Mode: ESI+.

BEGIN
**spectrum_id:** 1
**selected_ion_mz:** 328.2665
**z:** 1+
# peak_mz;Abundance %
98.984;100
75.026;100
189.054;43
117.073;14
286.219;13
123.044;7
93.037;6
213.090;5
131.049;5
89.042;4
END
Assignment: No annotation. RT 4.0 min.

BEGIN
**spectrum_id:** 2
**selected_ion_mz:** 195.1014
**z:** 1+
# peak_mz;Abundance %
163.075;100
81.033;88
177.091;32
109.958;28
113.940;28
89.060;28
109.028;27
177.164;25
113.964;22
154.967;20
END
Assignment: Fragments: 177.091 C11H13O2+, 163.075 C10H11O2+, 81.033 C5H5O+. C11H15O3+; most likely C11H14O3 as [M+H]+. No structure assigned. RT 4.2 min.

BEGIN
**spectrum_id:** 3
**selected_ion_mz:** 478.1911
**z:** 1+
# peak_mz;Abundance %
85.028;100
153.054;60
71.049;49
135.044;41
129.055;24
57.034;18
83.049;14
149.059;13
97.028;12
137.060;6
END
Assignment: Fragment formulas: 153.054 C8H9O3+, 135.044 C8H7O2+, 85.028 C4H5O2+, 71.049 C4H7O+. C20H32NO12+; most likely C20H28O12 as [M+NH4]+. No structure assigned. RT 4.1 min.

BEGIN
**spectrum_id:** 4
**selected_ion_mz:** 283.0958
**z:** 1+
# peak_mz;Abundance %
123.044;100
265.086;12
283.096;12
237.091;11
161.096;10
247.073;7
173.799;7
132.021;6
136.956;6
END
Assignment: Fragments: 265.086 C17H13O3+, 247.073 C17H11O2+, 237.091 C16H13O2+, 123.044 C7H7O2+. The ion is C17H15O4+. May be an in-source fragment. RT 4.1 min.

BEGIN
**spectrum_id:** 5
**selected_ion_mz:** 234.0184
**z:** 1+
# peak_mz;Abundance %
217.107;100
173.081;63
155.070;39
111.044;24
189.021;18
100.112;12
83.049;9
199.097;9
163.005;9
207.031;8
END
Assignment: Unknown. RT 4.1 min.

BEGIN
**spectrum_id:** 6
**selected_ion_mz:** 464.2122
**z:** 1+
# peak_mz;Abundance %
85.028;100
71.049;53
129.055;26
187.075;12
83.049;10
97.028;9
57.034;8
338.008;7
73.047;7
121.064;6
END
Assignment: Fragment formulas: 187.075 C12H11O2+, 129.055 C6H9O3+, 85.028 C4H5O2+, 71.049 C4H7O+. C20H34NO11+; most likely C20H30O11 as [M+NH4]+. No structure assigned. RT 4.1 min.
Candidates for C20H30O11 [M+NH4]+, with the chance of each: crosatoside B, CC1OC(OC2C(OCCc3ccc(O)cc3)OC(CO)C(O)C2O)C(O)C(O)C1O 0.07 | CC1OC(OCC2OC(Oc3ccc(CCO)cc3)C(O)C(O)C2O)C(O)C(O)C1O 0.04 | something else 0.89

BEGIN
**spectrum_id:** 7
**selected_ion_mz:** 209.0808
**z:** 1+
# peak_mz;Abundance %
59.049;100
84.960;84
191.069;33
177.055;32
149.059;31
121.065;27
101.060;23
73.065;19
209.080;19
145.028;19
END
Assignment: Fragments: 191.069 C11H11O3+, 177.055 C10H9O3+, 149.059 C9H9O2+, 59.049 C3H7O+. The ion is C11H13O4+. RT 4.0 min.
Candidates for C11H12O4 [M+H]+, with the chance of each: Sinapaldehyde, COc1cc(C=CC=O)cc(OC)c1O 0.19 | Methyl ferulate, COC(=O)C=Cc1ccc(O)c(OC)c1 0.06 | something else 0.75

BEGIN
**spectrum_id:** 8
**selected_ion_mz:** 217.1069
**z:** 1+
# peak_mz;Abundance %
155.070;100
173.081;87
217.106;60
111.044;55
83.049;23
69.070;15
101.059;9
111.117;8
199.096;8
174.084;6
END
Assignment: Main product ions: 173.081 C8H13O4+, 155.070 C8H11O3+, 111.044 C6H7O2+, 101.059 C5H9O2+, 83.049 C5H7O+, 69.070 C5H9+. The ion is C10H17O5+. RT 4.1 min.

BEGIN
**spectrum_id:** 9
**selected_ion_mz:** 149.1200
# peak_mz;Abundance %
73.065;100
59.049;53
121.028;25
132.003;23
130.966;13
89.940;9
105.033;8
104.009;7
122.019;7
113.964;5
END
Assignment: Not annotated. RT 4.1 min.

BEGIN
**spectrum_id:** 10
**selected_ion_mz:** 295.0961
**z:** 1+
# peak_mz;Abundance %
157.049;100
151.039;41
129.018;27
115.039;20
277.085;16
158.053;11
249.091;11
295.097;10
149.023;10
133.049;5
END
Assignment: Ion formula probably C18H15O4+. Another ion of the same compound would help confirm this. RT 4.2 min.

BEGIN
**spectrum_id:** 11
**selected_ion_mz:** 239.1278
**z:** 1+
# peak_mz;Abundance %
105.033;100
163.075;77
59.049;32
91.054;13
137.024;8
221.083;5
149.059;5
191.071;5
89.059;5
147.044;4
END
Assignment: Main product ions: 163.075 C10H11O2+, 105.033 C7H5O+. C13H19O4+; most likely C13H18O4 as [M+H]+. No structure assigned. RT 4.1 min.
Candidates for C13H18O4 [M+H]+, with the chance of each: 2-[2-(2-methoxyethoxy)ethoxy]-1-phenylethanone, COCCOCCOCC(=O)c1ccccc1 0.14 | 1-(2-hydroxypropoxy)propan-2-yl benzoate, CC(O)COCC(C)OC(=O)c1ccccc1 0.09 | something else 0.77

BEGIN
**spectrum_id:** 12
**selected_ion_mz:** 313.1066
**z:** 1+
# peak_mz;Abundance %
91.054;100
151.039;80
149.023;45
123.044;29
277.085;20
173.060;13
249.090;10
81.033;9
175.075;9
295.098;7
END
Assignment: Assigned ions: 277.085 C18H13O3+, 173.060 C11H9O2+, 151.039 C8H7O3+, 149.023 C8H5O3+, 123.044 C7H7O2+, 91.054 C7H7+. C18H17O5+; most likely C18H16O5 as [M+H]+. No structure assigned. RT 4.2 min.

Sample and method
The study covers: Bacteria, Fungi
Acquired on: Q Exactive Plus
Preparation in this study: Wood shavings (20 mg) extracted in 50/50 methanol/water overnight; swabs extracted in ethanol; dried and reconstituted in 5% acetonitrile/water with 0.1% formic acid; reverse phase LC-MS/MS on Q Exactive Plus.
Material: wood shavings extract
Method: reverse phase LC-MS/MS, Q Exactive Plus
Extract: 50% methanol soak
Data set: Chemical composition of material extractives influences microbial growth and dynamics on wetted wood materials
Tags: metabolomics, built environment, wood
Repository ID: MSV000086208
